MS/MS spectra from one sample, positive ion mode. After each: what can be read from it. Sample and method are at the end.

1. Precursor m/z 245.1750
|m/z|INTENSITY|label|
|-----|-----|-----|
|72.0811|9||
|81.0701|9|C6H9+|
|83.0857|12|C6H11+|
|93.0699|13|C7H9+|
|107.0856|39|C8H11+|
|109.1012|12|C8H13+|
|121.1013|62|C9H13+|
|125.0603|8|C7H9O2+|
|135.1168|10|C10H15+|
|139.0758|9||
|153.0909|15||
|163.1124|9|C11H15O+ (C2H10O3 lost)|
|163.1483|100|C12H19+ (CH6O4 lost)|
|181.1228|7||
|191.1060|10||
|191.1433|23|C13H19O+ (3 H2O lost)|
|209.1538|61|C13H21O2+ (2 H2O lost)|
|227.1644|20|C13H23O3+ (H2O lost)|
Interpretation: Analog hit: 3-hydroxylauric acid | CCCCCCCCCC(O)CC(=O)O | [M+H]+ | delta +27.9949 | +CO. Ion C13H25O4+, neutral C13H24O4. The link is tentative. Observed at 2.9 min.

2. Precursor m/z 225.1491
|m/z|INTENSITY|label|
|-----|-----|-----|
|81.0702|19|C6H9+|
|84.0811|10||
|95.0856|9|C7H11+|
|105.0700|19|C8H9+|
|113.9636|9||
|119.0858|100|C9H11+|
|121.1013|25|C9H13+|
|133.1013|25|C10H13+ (C3H8O3 lost)|
|137.0963|24|C9H13O+ (C4H8O2 lost)|
|161.0961|38|C11H13O+ (C2H8O2 lost)|
|161.1329|90|C12H17+ (CH2O2 + H2O lost)|
|162.0080|28||
|165.0914|30|C10H13O2+ (C3H8O lost)|
|179.1074|34|C11H15O2+ (C2H6O lost)|
|179.1430|32|C12H19O+ (CH2O2 lost)|
|207.0653|11||
|208.1700|9||
|225.1481|52|C13H21O3+ precursor|
Interpretation: Level 4: C13H21O3+. Observed at 3.0 min.

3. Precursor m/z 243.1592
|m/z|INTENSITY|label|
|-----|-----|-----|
|81.0702|11|C6H9+|
|84.0811|9||
|86.0965|12||
|95.0857|10|C7H11+|
|105.0701|14|C8H9+|
|119.0858|56|C9H11+|
|121.1015|29|C9H13+|
|133.1014|10|C10H13+|
|137.0964|5|C9H13O+|
|161.0963|16|C11H13O+ (C2H10O3 lost)|
|161.1328|100|C12H17+ (CH6O4 lost)|
|162.1363|5||
|165.0914|21|C10H13O2+ (C3H10O2 lost)|
|179.1071|42|C11H15O2+ (C2H8O2 lost)|
|179.1432|42|C12H19O+ (CH2O2 + H2O lost)|
|197.0123|5||
|207.1382|18|C13H19O2+ (2 H2O lost)|
|225.1488|42|C13H21O3+ (H2O lost)|
Interpretation: Ion C13H23O4+; neutral C13H22O4, RDBE 3; structure open. Observed at 3.0 min.

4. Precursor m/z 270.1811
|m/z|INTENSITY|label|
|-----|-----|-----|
|69.0702|2||
|70.0656|3||
|81.0700|2||
|84.0809|6|C5H10N+|
|93.0698|2||
|95.0857|5|C7H11+|
|107.0495|2||
|110.0712|2||
|129.1023|2||
|132.0769|9|C4H10N3O2+|
|139.1118|2||
|182.1543|7|C11H20NO+ (C2H4N2O2 lost)|
|200.1650|2||
|224.1755|16|C12H22N3O+ (CH2O2 lost)|
|251.1756|2||
|252.1708|100|C13H22N3O2+ (H2O lost)|
|253.1743|8||
|270.1816|26|C13H24N3O3+ precursor|
Interpretation: C13H24N3O3+; most likely C13H23N3O3 as [M+H]+. No structure assigned. Confidence 0.85. Observed at 3.0 min.

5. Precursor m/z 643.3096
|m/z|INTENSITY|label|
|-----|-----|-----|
|86.0966|92|C5H12N+|
|120.0810|100|C8H10N+|
|136.0759|49|C8H10NO+|
|177.1026|38|C10H13N2O+|
|193.0975|76|C10H13N2O2+|
|205.0976|14|C11H13N2O2+|
|219.1339|12|C9H19N2O4+|
|221.0924|51|C11H13N2O3+|
|233.1654|10|C14H21N2O+|
|261.1607|11|C15H21N2O2+|
|273.1597|9||
|278.1133|45|C13H16N3O4+|
|295.1440|18|C18H19N2O2+|
|323.1391|10|C19H19N2O3+|
|380.1613|8|C21H22N3O4+|
|397.1879|29||
|425.1834|14|C22H25N4O5+|
|510.2695|12||
Interpretation: Level 3: related to the [M+H]+ ion of Leu-enkephalin, CC(C)CC(NC(=O)C(Cc1ccccc1)NC(=O)CNC(=O)CNC(=O)C(N)Cc1ccc(O)cc1)C(=O)O, with +C3H5NO2 (+87.0320 Da). Likely C31H42N6O9, observed as [M+H]+. The scaffold is a hypothesis. Observed at 3.1 min.

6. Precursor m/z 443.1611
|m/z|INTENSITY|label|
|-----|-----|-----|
|57.0704|16|C4H9+|
|70.0653|7|C4H8N+|
|72.0810|8|C4H10N+|
|85.0649|8|C5H9O+|
|86.0967|12|C5H12N+|
|99.0554|6|C4H7N2O+|
|132.0479|5|C5H10NOS+|
|142.0865|13|C7H12NO2+|
|159.0589|22|C6H11N2OS+|
|183.0427|7||
|184.0972|15|C9H14NO3+|
|243.1164|10|C11H19N2O2S+|
|261.1269|50|C11H21N2O3S+|
|299.1382|7|C10H24N2O6P+|
|317.1488|7|C10H26N2O7P+|
|345.1852|100|C16H29N2O4S+ (H3PO4 lost)|
|346.1886|12||
|359.1038|8|C11H24N2O7PS+ (C5H8O lost)|
Interpretation: C16H32N2O8PS+; most likely C16H31N2O8PS as [M+H]+. No structure assigned. Likely class: Carboxylic acids and derivatives. Confidence 0.92. Observed at 3.2 min.

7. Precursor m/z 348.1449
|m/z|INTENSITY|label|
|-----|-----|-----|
|84.0810|6||
|95.0606|4||
|107.0493|80|C7H7O+|
|131.0499|5|C9H7O+|
|140.0708|8||
|173.0601|5|C11H9O2+|
|174.1032|4||
|189.0548|12|C11H9O3+|
|225.0915|100|C15H13O2+|
|226.0946|8||
|249.0916|4||
|267.1018|40|C17H15O3+ (CH7NO3 lost)|
|268.1816|5||
|285.1120|84|C17H17O4+ (CH5NO2 lost)|
|286.1156|8||
|286.1917|6||
|295.0963|11|C18H15O4+ (2 H2O + NH3 lost)|
|304.2018|13||
Interpretation: C18H22NO6+; most likely C18H18O6 as [M+NH4]+. No structure assigned. Confidence 0.98. Observed at 3.2 min.

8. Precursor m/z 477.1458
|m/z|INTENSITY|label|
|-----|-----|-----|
|70.0656|13|C4H8N+|
|72.0811|13|C4H10N+|
|84.0810|6|C5H10N+|
|86.0966|23|C5H12N+|
|88.0217|12|C3H6NS+|
|91.0543|21|C7H7+|
|99.0554|11|C4H7N2O+|
|116.0706|11|C5H10NO2+|
|120.0811|12|C8H10N+|
|132.0485|6|C5H10NOS+|
|142.0864|14|C7H12NO2+|
|159.0587|31|C6H11N2OS+|
|175.0538|11||
|183.0420|10|C5H12O5P+|
|184.0973|12|C9H14NO3+|
|261.1270|28||
|379.1693|100|C19H27N2O4S+ (H3PO4 lost)|
|380.1704|13||
Interpretation: C19H30N2O8PS+; most likely C19H29N2O8PS as [M+H]+. No structure assigned. Likely class: Carboxylic acids and derivatives. Confidence 0.96. Observed at 3.4 min.
Candidates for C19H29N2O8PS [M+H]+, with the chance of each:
CC(C)(COP(=O)(O)O)C(O)C(=O)NCCC(=O)NCCSC(=O)Cc1ccccc1 (in silico), p=0.22
other, p=0.78

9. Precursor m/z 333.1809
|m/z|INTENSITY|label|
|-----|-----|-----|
|81.0703|21|C6H9+|
|93.0700|10|C7H9+|
|95.0859|19|C7H11+|
|126.0916|27|C7H12NO+|
|130.0654|24|C9H8N+|
|131.0492|58|C9H7O+|
|149.0600|27|C9H9O2+|
|164.1077|20|C10H14NO+|
|180.1026|40|C10H14NO2+|
|185.1291|10|C9H17N2O2+|
|194.0818|27|C10H12NO3+|
|203.1396|22|C9H19N2O3+|
|209.1049|100|C11H15NO3+•|
|210.1125|56|C11H16NO3+|
|255.1135|55|C15H15N2O2+ (C3H10O2 lost)|
|296.2597|10||
|301.1181|32||
|333.1806|85|C18H25N2O4+ precursor|
Interpretation: Level 4: C18H24N2O4 | [M+H]+. Observed at 3.5 min.

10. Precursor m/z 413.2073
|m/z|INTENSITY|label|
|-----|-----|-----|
|72.0812|3||
|84.0808|3||
|107.0489|4||
|115.0866|2|C5H11N2O+|
|117.0334|2|C8H5O+|
|145.0287|25|C9H5O2+|
|149.0744|1||
|177.0549|100|C10H9O3+|
|178.0581|5||
|206.0816|4||
|220.1339|12|C13H18NO2+|
|237.1600|29|C13H21N2O2+|
|238.1633|2||
|263.1397|2|C14H19N2O3+|
|283.1115|2||
|395.2440|5||
|413.2071|3|C23H29N2O5+ precursor|
Interpretation: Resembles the [M+H]+ spectrum of Diferuloyl putrescine (COc1cc(C=CC(=O)NCCCCNC(=O)C=Cc2ccc(O)c(OC)c2)ccc1O, m/z 441.2020); the precursor differs by -CO. That gives C23H28N2O5 ([M+H]+). Treat the relationship as a lead only. Observed at 3.5 min.

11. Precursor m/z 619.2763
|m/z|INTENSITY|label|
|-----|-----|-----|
|70.0655|23|C4H8N+|
|72.0812|6|C4H10N+|
|84.0445|4|C4H6NO+|
|86.0965|28|C5H12N+|
|89.0599|5||
|110.0716|5|C5H8N3+|
|120.0812|6|C8H10N+|
|122.0604|15|C7H8NO+|
|140.0707|100|C7H10NO2+|
|148.0757|78|C9H10NO+|
|222.0217|4||
|229.1341|6|C14H17N2O+|
|287.1391|84|C16H19N2O3+|
|288.1440|7||
|289.1545|51|C16H21N2O3+|
|305.1482|5||
|434.2084|8|C25H28N3O4+|
|601.2656|4|C33H37N4O7+ (H2O lost)|
Interpretation: C33H39N4O8+; most likely C33H38N4O8 as [M+H]+. No structure assigned. Likely class: Tetrapyrroles and derivatives. Confidence 0.90. Observed at 3.5 min.
Candidates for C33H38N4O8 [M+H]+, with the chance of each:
C=CC1=C(C)C(Cc2[nH]c(C3c4[nH]c(CC5NC(=O)C(C)=C5CCO)c(C)c4C(=O)C3C(=O)O)c(CCC(=O)O)c2C)NC1=O (in silico), p=0.19
other, p=0.81

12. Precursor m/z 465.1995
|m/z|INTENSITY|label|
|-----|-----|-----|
|70.0655|4|C4H8N+|
|72.0811|2|C4H10N+|
|81.0700|1|C6H9+|
|84.0809|5|C5H10N+|
|86.0968|2|C5H12N+|
|93.0700|1|C7H9+|
|95.0856|4|C7H11+|
|101.8769|1||
|110.0715|6||
|120.0811|2|C8H10N+|
|126.0219|1||
|135.0277|1||
|136.0755|1|C8H10NO+|
|145.1005|1|C11H13+|
|152.0542|4||
|156.0766|7||
|161.1446|1||
|465.1996|100|C24H30N2NaO6+ precursor|
Interpretation: C24H30N2NaO6+; most likely C24H30N2O6 as [M+Na]+. No structure assigned. Likely class: Cinnamic acids and derivatives. Another ion of the same compound would help confirm this. Confidence 0.91. Observed at 3.6 min.

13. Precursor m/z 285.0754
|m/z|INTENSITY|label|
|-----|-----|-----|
|67.0547|1|C5H7+|
|69.0705|1||
|81.0703|2||
|84.0809|2||
|93.0704|1||
|95.0854|2||
|97.0650|1||
|107.0492|3|C7H7O+|
|121.1017|2||
|133.1020|1||
|140.1474|1||
|194.8561|1||
|213.1649|1||
|225.0558|1|C14H9O3+ (C2H4O2 lost)|
|249.7594|1||
|270.0525|11|C15H10O5+•|
|285.0757|100|C16H13O5+ precursor|
Interpretation: Level 4: C16H12O5 | [M+H]+. Observed at 3.7 min.

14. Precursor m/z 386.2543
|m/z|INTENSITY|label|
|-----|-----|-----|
|81.0703|100|C6H9+|
|86.0970|31||
|93.0704|31|C7H9+|
|95.0859|32|C7H11+|
|97.0653|31|C6H9O+|
|105.0703|27|C8H9+|
|107.0860|58|C8H11+|
|109.0654|61|C7H9O+|
|119.0860|25|C9H11+|
|131.0866|35|C10H11+|
|133.1020|52|C10H13+|
|145.1017|27|C11H13+|
|147.1171|25|C11H15+|
|157.1014|56|C12H13+|
|161.0973|69|C11H13O+|
|224.0831|26||
|369.2437|25||
|386.2518|25|C20H36NO6+ precursor|
Interpretation: Composition C20H36NO6+; not identified further. Confidence 0.99. Observed at 3.9 min.

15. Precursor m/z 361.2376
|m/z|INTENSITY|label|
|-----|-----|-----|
|69.0704|14|C5H9+|
|81.0703|16|C6H9+|
|83.0856|11|C6H11+|
|93.0701|13|C7H9+|
|95.0856|24|C7H11+|
|107.0857|17|C8H11+|
|109.1013|18|C8H13+|
|143.0855|11|C11H11+|
|145.1015|7|C11H13+|
|169.1019|16|C13H13+|
|197.1322|7|C15H17+|
|217.1231|13|C14H17O2+|
|243.1380|27|C16H19O2+|
|251.1797|100|C19H23+|
|269.1904|20|C19H25O+ (C3H8O3 lost)|
|297.2211|15|C21H29O+ (CH2O2 + H2O lost)|
|325.2164|28|C22H29O2+ (2 H2O lost)|
|343.2289|12|C22H31O3+ (H2O lost)|
Interpretation: Composition C22H33O4+; not identified further. Confidence 1.00. Observed at 4.1 min.

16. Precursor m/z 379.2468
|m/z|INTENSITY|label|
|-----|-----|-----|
|81.0702|2|C6H9+|
|84.0810|2||
|105.0698|2|C8H9+|
|109.1011|2|C8H13+|
|119.0854|3|C9H11+|
|121.1016|3|C9H13+|
|145.1013|2|C11H13+|
|251.1789|3|C19H23+|
|253.1955|2|C19H25+|
|279.2109|4|C21H27+|
|297.2207|16|C21H29O+ (CH6O4 lost)|
|325.2173|12|C22H29O2+ (3 H2O lost)|
|326.2173|2||
|343.2271|8|C22H31O3+ (2 H2O lost)|
|349.2350|3||
|361.2366|22|C22H33O4+ (H2O lost)|
|362.2370|3||
|379.2464|100|C22H35O5+ precursor|
Interpretation: The ion is best explained as C22H35O5+. Observed at 4.2 min.

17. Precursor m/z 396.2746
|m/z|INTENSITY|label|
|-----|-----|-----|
|70.0655|100||
|81.0702|9|C6H9+|
|87.0920|42||
|88.0761|10||
|95.0860|9|C7H11+|
|107.0860|8|C8H11+|
|137.0598|40|C8H9O2+|
|147.0809|11|C10H11O+|
|163.0756|10|C10H11O2+|
|269.1898|35|C19H25O+|
|317.2122|31|C20H29O3+ (C2H9NO2 lost)|
|343.2261|39|C22H31O3+ (2 H2O + NH3 lost)|
|359.2693|29||
|360.2730|8||
|377.2786|40||
|378.2317|11||
|378.2820|19||
|379.2463|9||
Interpretation: Composition C22H38NO5+; not identified further. Confidence 0.93. Observed at 4.4 min.

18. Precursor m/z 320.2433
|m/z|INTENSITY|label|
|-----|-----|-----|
|58.0657|11||
|81.0702|7|C6H9+|
|83.0856|8|C6H11+|
|91.0544|58|C7H7+|
|93.0702|26|C7H9+|
|95.0857|11|C7H11+|
|107.0854|10|C8H11+|
|109.1014|10|C8H13+|
|111.0807|6|C7H11O+|
|119.0855|20|C9H11+|
|121.1011|31|C9H13+|
|123.1172|8|C9H15+|
|124.0760|7||
|133.1012|11|C10H13+|
|135.1171|19|C10H15+|
|228.2332|35|C14H30NO+ (C2H4O4 lost)|
|249.1854|100|C16H25O2+ (H9NO3 lost)|
|267.1961|22|C16H27O3+ (2 H2O + NH3 lost)|
Interpretation: Composition C16H34NO5+; not identified further. Confidence 0.99. Observed at 4.4 min.

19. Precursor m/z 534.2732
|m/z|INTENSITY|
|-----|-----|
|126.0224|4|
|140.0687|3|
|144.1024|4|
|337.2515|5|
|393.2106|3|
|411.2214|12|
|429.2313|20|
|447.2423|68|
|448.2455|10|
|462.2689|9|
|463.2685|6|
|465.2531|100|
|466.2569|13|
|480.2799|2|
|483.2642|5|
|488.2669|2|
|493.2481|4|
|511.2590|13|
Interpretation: Not annotated. Observed at 4.5 min.

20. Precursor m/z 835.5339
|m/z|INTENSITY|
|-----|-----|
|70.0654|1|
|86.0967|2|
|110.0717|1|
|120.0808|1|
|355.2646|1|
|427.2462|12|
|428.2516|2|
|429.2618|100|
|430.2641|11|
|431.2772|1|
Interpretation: Composition C48H76NaO10+; not identified further. Likely class: Steroids and steroid derivatives. Confidence 1.00. Observed at 4.6 min.

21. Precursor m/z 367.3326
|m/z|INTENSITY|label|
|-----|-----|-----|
|67.0549|10|C5H7+|
|69.0702|11|C5H9+|
|70.0654|13|C4H8N+|
|72.0812|100|C4H10N+|
|74.0716|68||
|81.0700|11|C6H9+|
|93.0698|13|C7H9+|
|95.0858|12|C7H11+|
|107.0859|12|C8H11+|
|109.1011|9|C8H13+|
|131.0857|8|C10H11+|
|135.1168|9|C10H15+|
|295.2260|12||
|332.2948|63|C22H38NO+ (H2O + NH3 lost)|
|333.3018|9||
|348.2650|8||
|349.3210|73|C22H41N2O+ (H2O lost)|
|367.3329|31|C22H43N2O2+ precursor|
Interpretation: Composition C22H43N2O2+; not identified further. Confidence 1.00. Observed at 4.9 min.

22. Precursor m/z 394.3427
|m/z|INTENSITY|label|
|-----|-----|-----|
|72.0447|2||
|72.0811|8|C4H10N+|
|81.0701|2||
|95.0855|5|C7H11+|
|100.0758|100|C5H10NO+|
|107.0857|2||
|113.0596|2||
|123.1163|2||
|133.1013|2||
|157.1012|2||
|171.1497|5|C9H19N2O+|
|173.1329|2||
|201.1640|2||
|278.2465|9||
|357.2703|10||
|358.2750|2||
|377.3185|5|C23H41N2O2+ (NH3 lost)|
|394.3437|98|C23H44N3O2+ precursor|
Interpretation: C23H44N3O2+; most likely C23H43N3O2 as [M+H]+. No structure assigned. Confidence 0.95. Observed at 4.9 min.
Candidates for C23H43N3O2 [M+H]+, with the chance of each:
CCCCCC=CCC=CCCCC(=O)NCCCCNCCCNC(C)=O (in silico), p=0.15
other, p=0.85

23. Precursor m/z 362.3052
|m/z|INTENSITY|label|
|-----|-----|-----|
|58.0656|11|C3H8N+|
|81.0698|1||
|84.9925|1||
|90.9768|1||
|91.0543|43|C7H7+|
|95.0856|2|C7H11+|
|107.0861|2|C8H11+|
|109.1012|1||
|119.0859|2|C9H11+|
|119.9613|1||
|121.1014|1||
|133.1013|1||
|270.2425|21|C16H32NO2+ (C7H8 lost)|
|362.3062|100|C23H40NO2+ precursor|
Interpretation: Composition C23H40NO2+; not identified further. Likely class: Benzene and substituted derivatives. Confidence 1.00. Observed at 5.0 min.

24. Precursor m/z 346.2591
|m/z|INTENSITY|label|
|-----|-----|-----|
|67.0548|15|C5H7+|
|81.0702|17|C6H9+|
|93.0701|6|C7H9+|
|95.0857|20|C7H11+|
|97.1016|7|C7H13+|
|109.1013|9|C8H13+|
|119.0859|5|C9H11+|
|121.1020|14|C9H13+|
|131.0859|7|C10H11+|
|133.1012|7|C10H13+|
|135.1166|7|C10H15+|
|147.1168|7|C11H15+|
|255.2082|5||
|265.2156|8|C17H29O2+ (CH7NO3 lost)|
|275.2005|27|C18H27O2+ (H9NO3 lost)|
|293.2110|100|C18H29O3+ (2 H2O + NH3 lost)|
|294.2133|7||
|311.2228|10|C18H31O4+ (H2O + NH3 lost)|
Interpretation: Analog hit: alprostadil | CCCCCC(O)C=CC1C(O)CC(=O)C1CCCCCCC(=O)O | [M+NH4]+ | delta -26.0157 | -C2H2. Likely C18H32O5, observed as [M+NH4]+. The formula is firmer than the structure. Observed at 5.2 min.

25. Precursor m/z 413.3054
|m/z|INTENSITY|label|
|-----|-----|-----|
|81.0701|34|C6H9+|
|95.0857|28|C7H11+|
|97.1010|21|C7H13+|
|107.0853|19|C8H11+|
|109.1013|25|C8H13+|
|121.1007|18|C9H13+|
|145.1017|38|C11H13+|
|157.1015|75|C12H13+|
|159.1170|32|C12H15+|
|183.1172|29|C14H15+|
|185.1315|18||
|197.1326|43|C15H17+|
|211.1487|39|C16H19+|
|225.1646|27|C17H21+|
|253.1944|21|C19H25+|
|271.2262|20||
|395.2959|100|C27H39O2+ (H2O lost)|
|413.3068|45|C27H41O3+ precursor|
Interpretation: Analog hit: 3-hydroxy-5-cholestenoic acid | CC(CCCC(C)C1CCC2C3CC=C4CC(O)CCC4(C)C3CCC12C)C(=O)O | [M+H]+ | delta -4.0313 | -H4. That gives C27H40O3 ([M+H]+). Treat the relationship as a lead only. Observed at 5.2 min.

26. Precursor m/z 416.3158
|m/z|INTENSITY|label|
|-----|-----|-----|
|81.0701|11|C6H9+|
|95.0855|15|C7H11+|
|107.0859|13|C8H11+|
|109.1012|16|C8H13+|
|119.0857|8|C9H11+|
|121.1013|18|C9H13+|
|133.1015|10|C10H13+|
|135.1169|36|C10H15+|
|147.1170|20|C11H15+|
|149.1326|14|C11H17+|
|161.1326|21|C12H17+|
|175.1482|10|C13H19+|
|215.1803|8|C16H23+|
|221.1529|9|C14H21O2+|
|275.2009|7|C18H27O2+|
|339.2698|16|C24H35O+ (C2H7NO2 lost)|
|357.2794|100|C24H37O2+ (C2H5NO lost)|
|358.2839|14||
Interpretation: Composition C26H42NO3+; not identified further. Likely class: Steroids and steroid derivatives. Confidence 0.96. Observed at 5.3 min.

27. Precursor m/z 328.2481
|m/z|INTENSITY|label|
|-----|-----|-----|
|55.0184|32|C3H3O+|
|55.0548|17|C4H7+|
|67.0547|23|C5H7+|
|69.0703|10|C5H9+|
|81.0702|37|C6H9+|
|93.0700|9|C7H9+|
|95.0856|43|C7H11+|
|97.1014|15|C7H13+|
|109.1013|26|C8H13+|
|121.1010|10|C9H13+|
|123.1170|9|C9H15+|
|125.0963|100|C8H13O+|
|137.0963|9|C9H13O+|
|177.1277|17|C12H17O+|
|261.2216|9||
|275.1991|18||
|279.2321|21||
|293.2115|23|C18H29O3+ (H2O + NH3 lost)|
Interpretation: C18H34NO4+; most likely C18H30O4 as [M+NH4]+. No structure assigned. Confidence 0.96. Observed at 6.2 min.

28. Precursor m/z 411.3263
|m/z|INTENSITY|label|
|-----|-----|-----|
|81.0701|5|C6H9+|
|95.0856|5|C7H11+|
|105.0701|3||
|107.0860|6|C8H11+|
|109.1014|6|C8H13+|
|133.1017|5|C10H13+|
|135.0805|100|C9H11O+|
|135.1159|9||
|147.1175|4||
|169.0262|4||
|175.1129|18|C12H15O+|
|185.7816|3||
|203.1433|4|C14H19O+|
|203.1814|3||
|343.2225|47||
|344.2274|6||
|371.1631|5||
|411.3284|4|C28H43O2+ precursor|
Interpretation: Composition C28H43O2+; not identified further. Confidence 0.92. Observed at 6.5 min.

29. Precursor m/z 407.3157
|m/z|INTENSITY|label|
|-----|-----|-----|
|81.0702|38|C6H9+|
|95.0856|30|C7H11+|
|107.0856|21|C8H11+|
|109.1011|27|C8H13+|
|115.0754|17|C6H11O2+ from *C(C)CCC(=O)OC|
|119.0856|20|C9H11+|
|121.1013|21|C9H13+|
|123.0441|17||
|133.1013|18|C10H13+|
|135.1174|27|C10H15+|
|147.1167|18|C11H15+|
|149.1323|23|C11H17+|
|175.1478|19|C13H19+|
|215.1794|19|C16H23+|
|235.1689|19|C15H23O2+|
|243.2111|17|C18H27+|
|371.2952|100|C25H39O2+ (2 H2O lost)|
|372.2992|17||
Interpretation: C25H42O4, seen as [M+H]+. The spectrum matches Methyl Deoxycholate, C(CC(C)C1CCC2C3CCC4CC(O)CCC4(C)C3CC(O)C12C)C(=O)OC (MSI level 2). Class: Lipids and lipid-like molecules > Steroids and steroid derivatives. Observed at 6.7 min.
